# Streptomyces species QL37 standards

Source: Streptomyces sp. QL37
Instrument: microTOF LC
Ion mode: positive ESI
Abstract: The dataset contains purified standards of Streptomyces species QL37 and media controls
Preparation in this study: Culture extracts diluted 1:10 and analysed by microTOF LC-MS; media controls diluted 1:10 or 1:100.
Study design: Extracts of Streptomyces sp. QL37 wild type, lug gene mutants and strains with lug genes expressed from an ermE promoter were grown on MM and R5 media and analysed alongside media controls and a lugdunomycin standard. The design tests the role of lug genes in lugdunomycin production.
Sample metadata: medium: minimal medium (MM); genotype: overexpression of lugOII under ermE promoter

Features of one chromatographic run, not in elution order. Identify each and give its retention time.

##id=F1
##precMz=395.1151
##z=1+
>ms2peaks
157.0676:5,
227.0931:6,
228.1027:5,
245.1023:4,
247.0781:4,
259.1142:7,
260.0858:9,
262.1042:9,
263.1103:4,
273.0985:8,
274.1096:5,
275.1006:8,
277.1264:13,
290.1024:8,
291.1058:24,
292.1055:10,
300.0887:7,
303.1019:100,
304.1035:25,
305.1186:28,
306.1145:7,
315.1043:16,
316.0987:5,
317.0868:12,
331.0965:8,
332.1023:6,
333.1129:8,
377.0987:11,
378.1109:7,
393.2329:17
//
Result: Ion C22H19O7+, likely [M+H]+ of C22H18O7; structure open. (p = 0.95). RT = 3.6 min

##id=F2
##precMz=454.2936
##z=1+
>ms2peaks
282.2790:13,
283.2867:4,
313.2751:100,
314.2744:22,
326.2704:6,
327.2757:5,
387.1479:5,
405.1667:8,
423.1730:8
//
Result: Level 3: LPE 16:0 | C21H44NO7P | [M+H]+. RT = 4.2 min

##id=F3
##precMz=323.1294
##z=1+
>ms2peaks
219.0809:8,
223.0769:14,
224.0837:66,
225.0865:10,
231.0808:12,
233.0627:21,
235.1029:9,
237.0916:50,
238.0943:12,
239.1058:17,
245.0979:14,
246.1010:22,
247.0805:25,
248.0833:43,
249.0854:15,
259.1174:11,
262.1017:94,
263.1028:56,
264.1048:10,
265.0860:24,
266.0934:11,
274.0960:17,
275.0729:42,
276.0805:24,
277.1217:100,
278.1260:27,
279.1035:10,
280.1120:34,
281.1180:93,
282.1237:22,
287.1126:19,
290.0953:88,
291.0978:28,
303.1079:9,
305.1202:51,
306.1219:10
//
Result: Ion C20H19O4+, likely [M+H]+ of C20H18O4; structure open. (p = 0.97). RT = 2.3 min

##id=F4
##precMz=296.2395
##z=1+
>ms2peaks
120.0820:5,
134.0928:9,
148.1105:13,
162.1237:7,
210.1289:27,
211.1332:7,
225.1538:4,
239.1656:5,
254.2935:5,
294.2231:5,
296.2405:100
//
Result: Ion C21H30N+, likely [M+H]+ of C21H29N; structure open. (p = 0.92). RT = 5.7 min

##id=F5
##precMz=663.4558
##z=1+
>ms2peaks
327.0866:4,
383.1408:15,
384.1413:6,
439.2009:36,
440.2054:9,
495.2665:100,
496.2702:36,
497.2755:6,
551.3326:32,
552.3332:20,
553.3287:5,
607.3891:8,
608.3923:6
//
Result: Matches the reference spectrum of Tris(2,4-di-tert-butylphenyl)phosphate. Formula C42H63O4P, ion [M+H]+, structure O(c1ccc(C(C)(C)C)cc1C(C)(C)C)P(=O)(Oc1ccc(C(C)(C)C)cc1C(C)(C)C)Oc1ccc(C(C)(C)C)cc1C(C)(C)C. RT = 7.2 min

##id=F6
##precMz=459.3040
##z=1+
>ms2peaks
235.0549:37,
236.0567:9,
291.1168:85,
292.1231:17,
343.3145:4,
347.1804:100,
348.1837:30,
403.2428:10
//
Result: Ion C28H44O3P+, likely [M+H]+ of C28H43O3P; structure open. Likely class: Benzene and substituted derivatives. (p = 0.91). RT = 6.1 min.
Possible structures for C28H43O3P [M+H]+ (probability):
  0.49 bis(2,4-ditert-butylphenyl) hydrogen phosphite, CC(C)(C)c1ccc(OP(O)Oc2ccc(C(C)(C)C)cc2C(C)(C)C)c(C(C)(C)C)c1
  0.03 bis(3,5-ditert-butylphenyl) hydrogen phosphite, CC(C)(C)c1cc(OP(O)Oc2cc(C(C)(C)C)cc(C(C)(C)C)c2)cc(C(C)(C)C)c1
  0.03 bis(3,4-ditert-butylphenyl) hydrogen phosphite, CC(C)(C)c1ccc(OP(O)Oc2ccc(C(C)(C)C)c(C(C)(C)C)c2)cc1C(C)(C)C
  0.45 other

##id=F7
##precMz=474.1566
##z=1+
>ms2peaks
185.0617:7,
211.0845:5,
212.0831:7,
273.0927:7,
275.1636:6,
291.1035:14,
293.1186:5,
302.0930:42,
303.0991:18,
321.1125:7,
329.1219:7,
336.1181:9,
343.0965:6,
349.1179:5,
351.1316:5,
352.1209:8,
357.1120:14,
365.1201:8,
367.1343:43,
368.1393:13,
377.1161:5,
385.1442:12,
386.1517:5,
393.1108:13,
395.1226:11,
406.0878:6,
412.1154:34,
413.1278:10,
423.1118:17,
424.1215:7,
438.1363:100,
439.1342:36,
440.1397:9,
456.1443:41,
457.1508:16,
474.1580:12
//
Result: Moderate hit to Lugdunomycin, COc1cccc2c1C(O)C13CC(O)CC1(C(=O)NC3=O)C21Oc2cc(C)cc3ccc(O)c1c23; C27H23NO7 as [M+H]+. The formula is firmer than the structure. RT = 3.4 min

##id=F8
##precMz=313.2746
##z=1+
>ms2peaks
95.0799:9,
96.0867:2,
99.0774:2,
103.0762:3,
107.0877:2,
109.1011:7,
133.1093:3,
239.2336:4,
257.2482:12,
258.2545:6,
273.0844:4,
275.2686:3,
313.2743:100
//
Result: Composition C19H37O3+; not identified further. (p = 0.92). RT = 5.3 min

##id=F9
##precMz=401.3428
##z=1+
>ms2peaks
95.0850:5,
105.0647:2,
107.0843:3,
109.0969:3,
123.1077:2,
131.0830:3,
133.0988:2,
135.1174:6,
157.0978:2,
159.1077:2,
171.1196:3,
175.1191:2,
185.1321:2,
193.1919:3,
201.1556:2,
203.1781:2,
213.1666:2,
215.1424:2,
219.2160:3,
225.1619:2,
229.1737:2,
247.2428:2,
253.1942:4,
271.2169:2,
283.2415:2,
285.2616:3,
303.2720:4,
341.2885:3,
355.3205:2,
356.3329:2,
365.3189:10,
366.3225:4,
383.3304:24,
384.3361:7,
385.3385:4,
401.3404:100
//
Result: Composition C27H45O2+; not identified further. (p = 0.99). RT = 6.0 min.
Possible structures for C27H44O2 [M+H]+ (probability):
  0.25 alfacalcidol, C=C1C(=CC=C2CCCC3(C)C2CCC3C(C)CCCC(C)C)CC(O)CC1O
  0.06 CC(C)CCCC(C)C1CCC2C3CC4=C5CC(O)CC(O4)C5(C)C3CCC12C
  0.06 7-Dehydrocholesterol 5,6-oxide, CC(C)CCCC(C)C1CCC2C3=CC4OC45CC(O)CCC5(C)C3CCC21C
  0.63 other

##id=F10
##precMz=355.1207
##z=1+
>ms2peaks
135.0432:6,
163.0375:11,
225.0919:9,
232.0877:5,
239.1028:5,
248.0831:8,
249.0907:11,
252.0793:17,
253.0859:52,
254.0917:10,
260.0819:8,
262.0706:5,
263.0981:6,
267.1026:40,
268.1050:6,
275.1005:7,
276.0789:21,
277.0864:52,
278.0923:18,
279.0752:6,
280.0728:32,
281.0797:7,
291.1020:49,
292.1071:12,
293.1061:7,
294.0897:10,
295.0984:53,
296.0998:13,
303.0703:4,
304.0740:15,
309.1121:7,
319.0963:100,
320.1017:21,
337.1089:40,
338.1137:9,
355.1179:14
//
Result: Ion C20H19O6+, likely [M+H]+ of C20H18O6; structure open. (p = 0.98). RT = 2.2 min
